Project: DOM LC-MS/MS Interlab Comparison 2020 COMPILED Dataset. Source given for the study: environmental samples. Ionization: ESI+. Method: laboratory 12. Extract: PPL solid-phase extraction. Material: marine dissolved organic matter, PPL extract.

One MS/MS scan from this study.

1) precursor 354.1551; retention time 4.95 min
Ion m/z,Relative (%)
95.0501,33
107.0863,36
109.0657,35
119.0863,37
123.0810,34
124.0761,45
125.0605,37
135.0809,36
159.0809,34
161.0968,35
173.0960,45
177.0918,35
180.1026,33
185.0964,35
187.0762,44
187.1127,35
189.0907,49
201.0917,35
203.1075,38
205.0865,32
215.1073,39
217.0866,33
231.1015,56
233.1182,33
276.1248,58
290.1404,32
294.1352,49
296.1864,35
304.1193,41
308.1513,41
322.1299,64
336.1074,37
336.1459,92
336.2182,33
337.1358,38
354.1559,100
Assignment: The ion is C17H24NO7+.
Peak formulas, by exact mass: 354.1559 C17H24NO7+ (precursor); 336.1459 C17H22NO6+; 322.1299 C16H20NO6+; 308.1513 C16H22NO5+; 304.1193 C16H18NO5+; 294.1352 C15H20NO5+; 290.1404 C16H20NO4+; 276.1248 C15H18NO4+; 233.1182 C14H17O3+; 231.1015 C14H15O3+; 217.0866 C13H13O3+; 215.1073 C14H15O2+; 205.0865 C12H13O3+; 203.1075 C13H15O2+; 201.0917 C13H13O2+; 189.0907 C12H13O2+; 187.1127 C13H15O+; 187.0762 C12H11O2+; 185.0964 C13H13O+; 180.1026 C10H14NO2+; 177.0918 C11H13O2+; 173.0960 C12H13O+; 161.0968 C11H13O+; 159.0809 C11H11O+; 135.0809 C9H11O+; 125.0605 C7H9O2+; 124.0761 C7H10NO+; 119.0863 C9H11+; 109.0657 C7H9O+; 107.0863 C8H11+; 95.0501 C6H7O+
